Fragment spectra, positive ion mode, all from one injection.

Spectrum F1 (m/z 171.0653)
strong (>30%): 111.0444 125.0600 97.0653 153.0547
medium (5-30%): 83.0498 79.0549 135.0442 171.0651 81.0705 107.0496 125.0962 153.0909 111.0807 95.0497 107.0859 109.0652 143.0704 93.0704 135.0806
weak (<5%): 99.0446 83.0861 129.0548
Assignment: Composition C8H11O4+; not identified further. (p = 1.00). Observed at 56 s.
Peaks:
  171.0651 = precursor
  153.0547 = C8H9O3+ (H2O lost)
  143.0704 = C7H11O3+ (CO lost)
  135.0442 = C8H7O2+ (2 H2O lost)
  129.0548 = C6H9O3+ (C2H2O lost)
  125.0600 = C7H9O2+ (CH2O2 lost)
  111.0444 = C6H7O2+ (C2H4O2 lost)
  109.0652 = C7H9O+ (CH2O3 lost)
  107.0496 = C7H7O+ (CH2O2 + H2O lost)
  99.0446 = C5H7O2+ (C3H4O2 lost)
  97.0653 = C6H9O+ (C2H2O3 lost)
  95.0497 = C6H7O+ (C2H4O3 lost)
  93.0704 = C7H9+ (CH2O4 lost)
  83.0861 = C6H11+ (C2O4 lost)
  83.0498 = C5H7O+ (C3H4O3 lost)
  81.0705 = C6H9+ (C2H2O4 lost)
  79.0549 = C6H7+ (C2H4O4 lost)

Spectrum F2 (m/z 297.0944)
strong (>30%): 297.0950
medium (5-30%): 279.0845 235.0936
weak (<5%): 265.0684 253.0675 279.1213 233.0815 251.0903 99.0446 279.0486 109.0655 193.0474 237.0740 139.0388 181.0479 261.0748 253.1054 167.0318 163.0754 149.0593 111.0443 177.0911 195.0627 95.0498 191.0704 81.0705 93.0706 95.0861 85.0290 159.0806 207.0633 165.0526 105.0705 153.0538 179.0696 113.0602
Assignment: C12H18NaO7+; most likely C12H18O7 as [M+Na]+. No structure assigned. (p = 0.91). Observed at 58 s.
Peaks:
  297.0950 = precursor
  279.0845 = C12H16NaO6+ (H2O lost)
  265.0684 = C11H14NaO6+ (CH4O lost)
  253.1054 = C11H18NaO5+ (CO2 lost)
  251.0903 = C11H16NaO5+ (CH2O2 lost)
  237.0740 = C10H14NaO5+ (C2H4O2 lost)
  207.0633 = C9H12NaO4+ (C3H6O3 lost)
  195.0627 = C8H12NaO4+
  193.0474 = C8H10NaO4+
  191.0704 = C11H11O3+
  181.0479 = C7H10NaO4+
  177.0911 = C11H13O2+
  167.0318 = C6H8NaO4+
  165.0526 = C7H10NaO3+
  163.0754 = C10H11O2+
  159.0806 = C11H11O+
  149.0593 = C9H9O2+
  139.0388 = C7H7O3+
  113.0602 = C6H9O2+
  111.0443 = C6H7O2+
  109.0655 = C7H9O+
  105.0705 = C8H9+
  99.0446 = C5H7O2+
  95.0861 = C7H11+
  95.0498 = C6H7O+
  93.0706 = C7H9+
  85.0290 = C4H5O2+
  81.0705 = C6H9+

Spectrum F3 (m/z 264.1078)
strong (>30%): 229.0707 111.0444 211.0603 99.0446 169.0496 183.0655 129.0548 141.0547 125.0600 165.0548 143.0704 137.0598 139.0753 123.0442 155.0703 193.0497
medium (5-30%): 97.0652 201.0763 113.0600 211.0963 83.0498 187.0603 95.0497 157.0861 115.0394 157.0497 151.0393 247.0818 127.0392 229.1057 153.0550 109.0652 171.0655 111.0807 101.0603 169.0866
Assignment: C10H18NO7+; most likely C10H14O7 as [M+NH4]+. No structure assigned. (p = 0.98). Observed at 59 s.
Peaks:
  247.0818 = C10H15O7+ (NH3 lost)
  229.0707 = C10H13O6+ (H2O + NH3 lost)
  211.0603 = C10H11O5+ (2 H2O + NH3 lost)
  201.0763 = C9H13O5+ (CH5NO2 lost)
  193.0497 = C10H9O4+ (H9NO3 lost)
  187.0603 = C8H11O5+ (C2H7NO2 lost)
  183.0655 = C9H11O4+ (CH7NO3 lost)
  171.0655 = C8H11O4+ (C2H7NO3 lost)
  169.0866 = C9H13O3+ (CH5NO4 lost)
  169.0496 = C8H9O4+ (C2H9NO3 lost)
  165.0548 = C9H9O3+ (CH9NO4 lost)
  157.0861 = C8H13O3+
  157.0497 = C7H9O4+
  155.0703 = C8H11O3+
  153.0550 = C8H9O3+
  151.0393 = C8H7O3+
  143.0704 = C7H11O3+
  141.0547 = C7H9O3+
  139.0753 = C8H11O2+
  137.0598 = C8H9O2+
  129.0548 = C6H9O3+
  127.0392 = C6H7O3+
  125.0600 = C7H9O2+
  123.0442 = C7H7O2+
  115.0394 = C5H7O3+
  113.0600 = C6H9O2+
  111.0807 = C7H11O+
  111.0444 = C6H7O2+
  109.0652 = C7H9O+
  101.0603 = C5H9O2+
  99.0446 = C5H7O2+
  97.0652 = C6H9O+
  95.0497 = C6H7O+
  83.0498 = C5H7O+

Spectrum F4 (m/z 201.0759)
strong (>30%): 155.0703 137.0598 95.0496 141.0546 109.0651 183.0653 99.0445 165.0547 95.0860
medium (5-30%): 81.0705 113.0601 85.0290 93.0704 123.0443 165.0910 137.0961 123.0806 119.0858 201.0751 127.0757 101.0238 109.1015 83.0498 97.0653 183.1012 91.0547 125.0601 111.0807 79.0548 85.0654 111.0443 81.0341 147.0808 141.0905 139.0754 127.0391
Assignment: Level 3: related to the [M+H]+ ion of Hydroxyphenyllactic acid, O=C(O)C(O)Cc1ccc(O)cc1, with +H2O (+18.0106 Da). That gives C9H13O5+. Reads as water added: a hydrated form, or a less dehydrated ion of the same compound. The link is tentative. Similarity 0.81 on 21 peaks. Observed at 77 s.
Peaks:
  201.0751 = precursor
  183.0653 = C9H11O4+ (H2O lost)
  165.0547 = C9H9O3+ (2 H2O lost)
  155.0703 = C8H11O3+ (CH2O2 lost)
  141.0546 = C7H9O3+ (C2H4O2 lost)
  137.0598 = C8H9O2+ (CH2O2 + H2O lost)
  127.0757 = C7H11O2+ (C2H2O3 lost)
  125.0601 = C7H9O2+ (C2H4O3 lost)
  123.0443 = C7H7O2+ (C2H6O3 lost)
  113.0601 = C6H9O2+ (C3H4O3 lost)
  111.0807 = C7H11O+ (C2H2O4 lost)
  109.0651 = C7H9O+ (C2H4O4 lost)
  97.0653 = C6H9O+
  95.0860 = C7H11+
  95.0496 = C6H7O+
  93.0704 = C7H9+
  91.0547 = C7H7+
  85.0654 = C5H9O+
  85.0290 = C4H5O2+
  81.0705 = C6H9+
  79.0548 = C6H7+

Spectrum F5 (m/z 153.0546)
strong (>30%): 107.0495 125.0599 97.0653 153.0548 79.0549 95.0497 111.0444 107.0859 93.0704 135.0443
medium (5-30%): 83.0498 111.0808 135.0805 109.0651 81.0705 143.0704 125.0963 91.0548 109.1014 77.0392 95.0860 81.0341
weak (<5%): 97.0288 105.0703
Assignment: Composition C8H9O3+; not identified further. (p = 1.00). Observed at 79 s.
Peaks:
  153.0548 = precursor
  135.0443 = C8H7O2+ (H2O lost)
  125.0599 = C7H9O2+ (CO lost)
  111.0444 = C6H7O2+ (C2H2O lost)
  109.0651 = C7H9O+ (CO2 lost)
  107.0495 = C7H7O+ (CH2O2 lost)
  97.0653 = C6H9O+ (C2O2 lost)
  97.0288 = C5H5O2+ (C3H4O lost)
  95.0497 = C6H7O+ (C2H2O2 lost)
  91.0548 = C7H7+ (CH2O3 lost)
  83.0498 = C5H7O+ (C3H2O2 lost)
  81.0705 = C6H9+ (C2O3 lost)
  81.0341 = C5H5O+ (C3H4O2 lost)
  79.0549 = C6H7+ (C2H2O3 lost)
  77.0392 = C6H5+ (C2H4O3 lost)

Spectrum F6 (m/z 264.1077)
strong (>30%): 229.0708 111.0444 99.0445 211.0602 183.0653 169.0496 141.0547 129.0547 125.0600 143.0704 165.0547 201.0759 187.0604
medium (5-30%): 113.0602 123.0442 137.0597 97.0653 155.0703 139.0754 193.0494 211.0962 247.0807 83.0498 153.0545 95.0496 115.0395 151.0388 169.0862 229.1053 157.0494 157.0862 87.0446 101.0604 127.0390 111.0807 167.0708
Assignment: C10H18NO7+; most likely C10H14O7 as [M+NH4]+. No structure assigned. (p = 0.98). Observed at 80 s.
Peaks:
  229.0708 = C10H13O6+ (H2O + NH3 lost)
  211.0602 = C10H11O5+ (2 H2O + NH3 lost)
  201.0759 = C9H13O5+ (CH5NO2 lost)
  193.0494 = C10H9O4+ (H9NO3 lost)
  187.0604 = C8H11O5+ (C2H7NO2 lost)
  183.0653 = C9H11O4+ (CH7NO3 lost)
  169.0862 = C9H13O3+ (CH5NO4 lost)
  169.0496 = C8H9O4+ (C2H9NO3 lost)
  167.0708 = C9H11O3+ (CH7NO4 lost)
  165.0547 = C9H9O3+ (CH9NO4 lost)
  157.0862 = C8H13O3+
  157.0494 = C7H9O4+
  155.0703 = C8H11O3+
  153.0545 = C8H9O3+
  151.0388 = C8H7O3+
  143.0704 = C7H11O3+
  141.0547 = C7H9O3+
  139.0754 = C8H11O2+
  137.0597 = C8H9O2+
  129.0547 = C6H9O3+
  127.0390 = C6H7O3+
  125.0600 = C7H9O2+
  123.0442 = C7H7O2+
  115.0395 = C5H7O3+
  113.0602 = C6H9O2+
  111.0807 = C7H11O+
  111.0444 = C6H7O2+
  101.0604 = C5H9O2+
  99.0445 = C5H7O2+
  97.0653 = C6H9O+
  95.0496 = C6H7O+
  87.0446 = C4H7O2+
  83.0498 = C5H7O+

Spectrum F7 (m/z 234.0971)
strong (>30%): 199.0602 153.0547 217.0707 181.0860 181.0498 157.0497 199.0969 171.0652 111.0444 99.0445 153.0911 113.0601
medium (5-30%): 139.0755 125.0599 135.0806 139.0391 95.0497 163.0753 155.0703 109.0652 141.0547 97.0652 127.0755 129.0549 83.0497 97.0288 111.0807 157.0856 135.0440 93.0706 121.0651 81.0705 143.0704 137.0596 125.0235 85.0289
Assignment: C9H16NO6+; most likely C9H12O6 as [M+NH4]+. No structure assigned. (p = 0.98). Observed at 81 s.
Peaks:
  217.0707 = C9H13O6+ (NH3 lost)
  199.0602 = C9H11O5+ (H2O + NH3 lost)
  181.0498 = C9H9O4+ (2 H2O + NH3 lost)
  171.0652 = C8H11O4+ (CH5NO2 lost)
  157.0856 = C8H13O3+ (CH3NO3 lost)
  157.0497 = C7H9O4+ (C2H7NO2 lost)
  155.0703 = C8H11O3+ (CH5NO3 lost)
  153.0547 = C8H9O3+ (CH7NO3 lost)
  143.0704 = C7H11O3+ (C2H5NO3 lost)
  141.0547 = C7H9O3+ (C2H7NO3 lost)
  139.0755 = C8H11O2+ (CH5NO4 lost)
  139.0391 = C7H7O3+ (C2H9NO3 lost)
  137.0596 = C8H9O2+ (CH7NO4 lost)
  135.0440 = C8H7O2+ (CH9NO4 lost)
  129.0549 = C6H9O3+
  127.0755 = C7H11O2+
  125.0599 = C7H9O2+
  125.0235 = C6H5O3+
  121.0651 = C8H9O+
  113.0601 = C6H9O2+
  111.0807 = C7H11O+
  111.0444 = C6H7O2+
  109.0652 = C7H9O+
  99.0445 = C5H7O2+
  97.0652 = C6H9O+
  97.0288 = C5H5O2+
  95.0497 = C6H7O+
  93.0706 = C7H9+
  85.0289 = C4H5O2+
  83.0497 = C5H7O+
  81.0705 = C6H9+

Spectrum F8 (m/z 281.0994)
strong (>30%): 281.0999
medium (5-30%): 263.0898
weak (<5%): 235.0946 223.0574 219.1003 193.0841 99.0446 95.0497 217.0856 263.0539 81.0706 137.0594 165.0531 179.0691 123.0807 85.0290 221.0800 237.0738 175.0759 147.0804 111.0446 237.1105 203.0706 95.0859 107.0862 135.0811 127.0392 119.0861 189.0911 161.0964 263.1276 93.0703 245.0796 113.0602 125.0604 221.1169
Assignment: C12H18NaO6+; most likely C12H18O6 as [M+Na]+. No structure assigned. (p = 0.93). Observed at 122 s.
Peaks:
  281.0999 = precursor
  263.0898 = C12H16NaO5+ (H2O lost)
  237.1105 = C11H18NaO4+ (CO2 lost)
  237.0738 = C10H14NaO5+ (C2H4O lost)
  235.0946 = C11H16NaO4+ (CH2O2 lost)
  223.0574 = C9H12NaO5+ (C3H6O lost)
  221.0800 = C10H14NaO4+ (C2H4O2 lost)
  219.1003 = C11H16NaO3+ (CH2O3 lost)
  203.0706 = C12H11O3+ (H7NaO3 lost)
  193.0841 = C9H14NaO3+ (C3H4O3 lost)
  189.0911 = C12H13O2+ (H5NaO4 lost)
  179.0691 = C8H12NaO3+
  175.0759 = C11H11O2+
  165.0531 = C7H10NaO3+
  161.0964 = C11H13O+
  147.0804 = C10H11O+
  137.0594 = C8H9O2+
  127.0392 = C6H7O3+
  125.0604 = C7H9O2+
  119.0861 = C9H11+
  113.0602 = C6H9O2+
  111.0446 = C6H7O2+
  107.0862 = C8H11+
  99.0446 = C5H7O2+
  95.0859 = C7H11+
  95.0497 = C6H7O+
  93.0703 = C7H9+
  85.0290 = C4H5O2+
  81.0706 = C6H9+

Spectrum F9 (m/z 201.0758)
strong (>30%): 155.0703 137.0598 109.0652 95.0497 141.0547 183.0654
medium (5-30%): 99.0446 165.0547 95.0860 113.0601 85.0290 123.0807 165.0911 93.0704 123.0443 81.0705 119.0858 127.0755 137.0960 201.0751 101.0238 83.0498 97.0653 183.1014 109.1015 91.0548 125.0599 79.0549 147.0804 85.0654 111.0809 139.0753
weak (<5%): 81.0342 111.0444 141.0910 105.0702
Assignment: Composition C9H13O5+; not identified further. (p = 0.98). Observed at 125 s.
Peaks:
  201.0751 = precursor
  183.0654 = C9H11O4+ (H2O lost)
  165.0547 = C9H9O3+ (2 H2O lost)
  155.0703 = C8H11O3+ (CH2O2 lost)
  141.0547 = C7H9O3+ (C2H4O2 lost)
  139.0753 = C8H11O2+ (CH2O3 lost)
  137.0598 = C8H9O2+ (CH2O2 + H2O lost)
  127.0755 = C7H11O2+ (C2H2O3 lost)
  125.0599 = C7H9O2+ (C2H4O3 lost)
  123.0443 = C7H7O2+ (C2H6O3 lost)
  113.0601 = C6H9O2+ (C3H4O3 lost)
  111.0809 = C7H11O+ (C2H2O4 lost)
  111.0444 = C6H7O2+ (C3H6O3 lost)
  109.0652 = C7H9O+ (C2H4O4 lost)
  105.0702 = C8H9+ (CH4O5 lost)
  101.0238 = C4H5O3+
  99.0446 = C5H7O2+
  97.0653 = C6H9O+
  95.0860 = C7H11+
  95.0497 = C6H7O+
  93.0704 = C7H9+
  91.0548 = C7H7+
  85.0654 = C5H9O+
  85.0290 = C4H5O2+
  83.0498 = C5H7O+
  81.0705 = C6H9+
  81.0342 = C5H5O+
  79.0549 = C6H7+

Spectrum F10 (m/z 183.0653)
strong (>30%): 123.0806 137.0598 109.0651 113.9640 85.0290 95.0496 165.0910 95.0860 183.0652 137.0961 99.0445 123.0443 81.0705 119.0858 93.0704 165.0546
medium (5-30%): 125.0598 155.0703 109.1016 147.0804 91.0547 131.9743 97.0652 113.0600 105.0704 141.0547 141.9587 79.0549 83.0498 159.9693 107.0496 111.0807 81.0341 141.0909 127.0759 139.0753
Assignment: Composition C9H11O4+; not identified further. (p = 1.00) Possibly an in-source product of F9. Observed at 128 s.
Peaks:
  183.0652 = precursor
  165.0546 = C9H9O3+ (H2O lost)
  155.0703 = C8H11O3+ (CO lost)
  141.0547 = C7H9O3+ (C2H2O lost)
  139.0753 = C8H11O2+ (CO2 lost)
  137.0598 = C8H9O2+ (CH2O2 lost)
  127.0759 = C7H11O2+ (C2O2 lost)
  125.0598 = C7H9O2+ (C2H2O2 lost)
  123.0443 = C7H7O2+ (C2H4O2 lost)
  113.0600 = C6H9O2+ (C3H2O2 lost)
  111.0807 = C7H11O+ (C2O3 lost)
  109.0651 = C7H9O+ (C2H2O3 lost)
  107.0496 = C7H7O+ (C2H4O3 lost)
  105.0704 = C8H9+ (CH2O4 lost)
  99.0445 = C5H7O2+ (C4H4O2 lost)
  97.0652 = C6H9O+ (C3H2O3 lost)
  95.0860 = C7H11+ (C2O4 lost)
  95.0496 = C6H7O+ (C3H4O3 lost)
  93.0704 = C7H9+ (C2H2O4 lost)
  91.0547 = C7H7+ (C2H4O4 lost)
  85.0290 = C4H5O2+ (C5H6O2 lost)
  83.0498 = C5H7O+
  81.0705 = C6H9+
  81.0341 = C5H5O+
  79.0549 = C6H7+

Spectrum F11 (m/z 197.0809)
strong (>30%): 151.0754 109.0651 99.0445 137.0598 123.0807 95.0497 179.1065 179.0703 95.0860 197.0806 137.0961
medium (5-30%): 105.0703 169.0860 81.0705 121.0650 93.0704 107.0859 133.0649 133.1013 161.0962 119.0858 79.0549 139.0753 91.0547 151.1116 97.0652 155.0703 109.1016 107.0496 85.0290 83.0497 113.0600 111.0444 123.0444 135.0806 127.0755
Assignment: Composition C10H13O4+; not identified further. (p = 1.00). Observed at 179 s.
Peaks:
  197.0806 = precursor
  179.0703 = C10H11O3+ (H2O lost)
  169.0860 = C9H13O3+ (CO lost)
  155.0703 = C8H11O3+ (C2H2O lost)
  151.0754 = C9H11O2+ (CH2O2 lost)
  139.0753 = C8H11O2+ (C2H2O2 lost)
  137.0598 = C8H9O2+ (C2H4O2 lost)
  133.0649 = C9H9O+ (CH2O2 + H2O lost)
  127.0755 = C7H11O2+ (C3H2O2 lost)
  123.0444 = C7H7O2+ (C3H6O2 lost)
  121.0650 = C8H9O+ (C2H4O3 lost)
  119.0858 = C9H11+ (CH2O4 lost)
  113.0600 = C6H9O2+ (C4H4O2 lost)
  111.0444 = C6H7O2+ (C4H6O2 lost)
  109.1016 = C8H13+ (C2O4 lost)
  109.0651 = C7H9O+ (C3H4O3 lost)
  107.0859 = C8H11+ (C2H2O4 lost)
  107.0496 = C7H7O+ (C3H6O3 lost)
  105.0703 = C8H9+ (C2H4O4 lost)
  99.0445 = C5H7O2+ (C5H6O2 lost)
  97.0652 = C6H9O+
  95.0860 = C7H11+
  95.0497 = C6H7O+
  93.0704 = C7H9+
  91.0547 = C7H7+
  85.0290 = C4H5O2+
  83.0497 = C5H7O+
  81.0705 = C6H9+
  79.0549 = C6H7+

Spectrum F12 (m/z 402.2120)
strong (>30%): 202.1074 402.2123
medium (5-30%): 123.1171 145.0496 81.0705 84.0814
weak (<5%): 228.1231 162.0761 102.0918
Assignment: Composition C19H32NO8+; not identified further. Class: Carboxylic acids and derivatives. (p = 0.98). Observed at 193 s.
Peaks:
  402.2123 = precursor
  228.1231 = C11H18NO4+
  202.1074 = C9H16NO4+
  162.0761 = C6H12NO4+
  145.0496 = C6H9O4+
  123.1171 = C9H15+
  102.0918 = C5H12NO+
  84.0814 = C5H10N+
  81.0705 = C6H9+

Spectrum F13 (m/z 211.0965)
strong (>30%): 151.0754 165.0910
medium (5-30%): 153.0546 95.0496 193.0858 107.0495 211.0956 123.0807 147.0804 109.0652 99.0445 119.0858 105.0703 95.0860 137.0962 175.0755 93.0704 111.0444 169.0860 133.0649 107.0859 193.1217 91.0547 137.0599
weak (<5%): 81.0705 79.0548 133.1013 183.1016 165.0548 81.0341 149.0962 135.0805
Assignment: Level 3: related to the [M+H-H2O]+ ion of artemisinin, CC1CCC2C(C)C(=O)OC3OC4(C)CCC1C32OO4, with -C4H6 (-54.0470 Da). Ion formula C11H15O4+. The link is tentative. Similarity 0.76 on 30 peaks. Observed at 199 s.
Peaks:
  211.0956 = precursor
  193.0858 = C11H13O3+ (H2O lost)
  183.1016 = C10H15O3+ (CO lost)
  175.0755 = C11H11O2+ (2 H2O lost)
  165.0910 = C10H13O2+ (CH2O2 lost)
  153.0546 = C8H9O3+ (C3H6O lost)
  151.0754 = C9H11O2+ (C2H4O2 lost)
  147.0804 = C10H11O+ (CH2O2 + H2O lost)
  137.0599 = C8H9O2+ (C3H6O2 lost)
  133.0649 = C9H9O+ (C2H6O3 lost)
  119.0858 = C9H11+ (C2H4O4 lost)
  111.0444 = C6H7O2+
  109.0652 = C7H9O+
  107.0859 = C8H11+
  107.0495 = C7H7O+
  105.0703 = C8H9+
  99.0445 = C5H7O2+
  95.0860 = C7H11+
  95.0496 = C6H7O+
  93.0704 = C7H9+
  91.0547 = C7H7+
  81.0705 = C6H9+
  81.0341 = C5H5O+
  79.0548 = C6H7+

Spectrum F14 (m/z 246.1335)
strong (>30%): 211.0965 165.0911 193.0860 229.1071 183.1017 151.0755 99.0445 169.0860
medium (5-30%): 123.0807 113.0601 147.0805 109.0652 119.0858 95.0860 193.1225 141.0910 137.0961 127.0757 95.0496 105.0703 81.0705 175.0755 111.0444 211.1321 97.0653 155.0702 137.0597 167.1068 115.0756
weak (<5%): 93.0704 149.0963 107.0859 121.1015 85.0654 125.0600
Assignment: Level 3: related to the [M+NH4]+ ion of 2-((1S)-1-Hydroxypentyl)-4-methoxy-2,3-dihydropyran-6-one, CCCCC(O)C1CC(OC)=CC(=O)O1, with +O -H2 (+13.9793 Da). Ion C11H20NO5+, neutral C11H16O5. The link is tentative. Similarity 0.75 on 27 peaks. Observed at 219 s.
Peaks:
  229.1071 = C11H17O5+ (NH3 lost)
  211.0965 = C11H15O4+ (H2O + NH3 lost)
  193.0860 = C11H13O3+ (2 H2O + NH3 lost)
  183.1017 = C10H15O3+ (CH5NO2 lost)
  169.0860 = C9H13O3+ (C2H7NO2 lost)
  167.1068 = C10H15O2+ (CH5NO3 lost)
  165.0911 = C10H13O2+ (CH7NO3 lost)
  155.0702 = C8H11O3+ (C3H9NO2 lost)
  151.0755 = C9H11O2+ (C2H9NO3 lost)
  147.0805 = C10H11O+ (CH9NO4 lost)
  141.0910 = C8H13O2+
  137.0597 = C8H9O2+
  125.0600 = C7H9O2+
  119.0858 = C9H11+
  113.0601 = C6H9O2+
  111.0444 = C6H7O2+
  109.0652 = C7H9O+
  99.0445 = C5H7O2+
  97.0653 = C6H9O+
  95.0860 = C7H11+
  95.0496 = C6H7O+
  85.0654 = C5H9O+
  81.0705 = C6H9+

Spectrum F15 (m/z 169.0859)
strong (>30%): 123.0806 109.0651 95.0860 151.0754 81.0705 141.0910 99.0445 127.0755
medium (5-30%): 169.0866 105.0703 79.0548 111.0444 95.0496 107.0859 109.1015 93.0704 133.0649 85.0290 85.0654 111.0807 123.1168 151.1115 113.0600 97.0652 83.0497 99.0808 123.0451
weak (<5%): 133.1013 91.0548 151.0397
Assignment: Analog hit: Terrein | CCCC1CC(=O)C(=O)C1=O | [M+H]+ | delta +14.0157 | +CH2. Ion C9H13O3+, neutral C9H12O3. The scaffold is a hypothesis. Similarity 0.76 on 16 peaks. Observed at 231 s.
Peaks:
  169.0866 = precursor
  151.0754 = C9H11O2+ (H2O lost)
  141.0910 = C8H13O2+ (CO lost)
  133.0649 = C9H9O+ (2 H2O lost)
  127.0755 = C7H11O2+ (C2H2O lost)
  123.0451 = C7H7O2+ (C2H6O lost)
  111.0807 = C7H11O+ (C2H2O2 lost)
  111.0444 = C6H7O2+ (C3H6O lost)
  109.0651 = C7H9O+ (C2H4O2 lost)
  107.0859 = C8H11+ (CH2O3 lost)
  105.0703 = C8H9+ (CH2O2 + H2O lost)
  99.0445 = C5H7O2+ (C4H6O lost)
  97.0652 = C6H9O+ (C3H4O2 lost)
  95.0860 = C7H11+ (C2H2O3 lost)
  95.0496 = C6H7O+ (C3H6O2 lost)
  93.0704 = C7H9+ (C2H4O3 lost)
  91.0548 = C7H7+ (C2H6O3 lost)
  85.0654 = C5H9O+ (C4H4O2 lost)
  85.0290 = C4H5O2+ (C5H8O lost)
  83.0497 = C5H7O+ (C4H6O2 lost)
  81.0705 = C6H9+ (C3H4O3 lost)
  79.0548 = C6H7+ (C3H6O3 lost)

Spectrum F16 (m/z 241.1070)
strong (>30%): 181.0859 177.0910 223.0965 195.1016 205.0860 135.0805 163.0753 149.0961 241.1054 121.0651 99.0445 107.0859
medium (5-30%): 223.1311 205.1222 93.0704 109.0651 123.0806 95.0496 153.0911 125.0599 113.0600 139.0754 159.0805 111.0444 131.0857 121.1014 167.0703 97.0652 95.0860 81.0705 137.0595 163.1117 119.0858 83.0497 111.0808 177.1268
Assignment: Composition C12H17O5+; not identified further. (p = 1.00). Observed at 234 s.
Peaks:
  241.1054 = precursor
  223.0965 = C12H15O4+ (H2O lost)
  205.0860 = C12H13O3+ (2 H2O lost)
  195.1016 = C11H15O3+ (CH2O2 lost)
  181.0859 = C10H13O3+ (C2H4O2 lost)
  177.0910 = C11H13O2+ (CH2O2 + H2O lost)
  167.0703 = C9H11O3+ (C3H6O2 lost)
  163.1117 = C11H15O+ (CH2O4 lost)
  163.0753 = C10H11O2+ (C2H6O3 lost)
  159.0805 = C11H11O+ (CH6O4 lost)
  153.0911 = C9H13O2+ (C3H4O3 lost)
  139.0754 = C8H11O2+
  137.0595 = C8H9O2+
  131.0857 = C10H11+
  125.0599 = C7H9O2+
  121.0651 = C8H9O+
  119.0858 = C9H11+
  113.0600 = C6H9O2+
  111.0808 = C7H11O+
  111.0444 = C6H7O2+
  109.0651 = C7H9O+
  107.0859 = C8H11+
  99.0445 = C5H7O2+
  97.0652 = C6H9O+
  95.0860 = C7H11+
  95.0496 = C6H7O+
  93.0704 = C7H9+
  83.0497 = C5H7O+
  81.0705 = C6H9+

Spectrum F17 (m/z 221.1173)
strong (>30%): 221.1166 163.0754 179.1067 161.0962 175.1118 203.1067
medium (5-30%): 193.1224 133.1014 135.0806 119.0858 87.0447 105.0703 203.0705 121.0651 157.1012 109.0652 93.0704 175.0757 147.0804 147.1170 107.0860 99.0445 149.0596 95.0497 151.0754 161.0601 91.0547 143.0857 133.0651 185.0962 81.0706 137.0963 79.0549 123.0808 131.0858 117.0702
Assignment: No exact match. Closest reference: Dihydroartemisinin, CC1CCC2C(C)C(O)OC3OC4(C)CCC1C32OO4 ([M+H-2H2O]+ 249.1485), shifted by -28.0313 (-C2H4). Ion formula C13H17O3+. The scaffold is a hypothesis. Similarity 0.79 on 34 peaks. Observed at 262 s.
Peaks:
  221.1166 = precursor
  203.1067 = C13H15O2+ (H2O lost)
  193.1224 = C12H17O2+ (CO lost)
  185.0962 = C13H13O+ (2 H2O lost)
  179.1067 = C11H15O2+ (C2H2O lost)
  175.1118 = C12H15O+ (CH2O2 lost)
  163.0754 = C10H11O2+ (C3H6O lost)
  161.0962 = C11H13O+ (C2H4O2 lost)
  157.1012 = C12H13+ (CH2O2 + H2O lost)
  151.0754 = C9H11O2+ (C4H6O lost)
  147.1170 = C11H15+ (C2H2O3 lost)
  147.0804 = C10H11O+ (C3H6O2 lost)
  143.0857 = C11H11+ (C2H6O3 lost)
  133.0651 = C9H9O+ (C4H8O2 lost)
  131.0858 = C10H11+ (C3H6O3 lost)
  121.0651 = C8H9O+
  119.0858 = C9H11+
  117.0702 = C9H9+
  109.0652 = C7H9O+
  107.0860 = C8H11+
  105.0703 = C8H9+
  95.0497 = C6H7O+
  93.0704 = C7H9+
  91.0547 = C7H7+
  81.0706 = C6H9+
  79.0549 = C6H7+

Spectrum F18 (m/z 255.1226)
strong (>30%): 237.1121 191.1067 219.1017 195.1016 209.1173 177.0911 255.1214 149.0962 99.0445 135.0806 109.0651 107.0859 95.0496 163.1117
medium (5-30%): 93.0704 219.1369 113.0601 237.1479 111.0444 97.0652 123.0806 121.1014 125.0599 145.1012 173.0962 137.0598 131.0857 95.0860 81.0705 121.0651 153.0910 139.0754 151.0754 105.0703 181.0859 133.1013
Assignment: Unassigned. Observed at 277 s.

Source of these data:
Study organism: Lingulodinium
Mass spectrometer: Q Exactive
This injection: setting: coastal pier, red tide bloom; material: sea spray aerosol (PPL extracted); method: positive mode
Study: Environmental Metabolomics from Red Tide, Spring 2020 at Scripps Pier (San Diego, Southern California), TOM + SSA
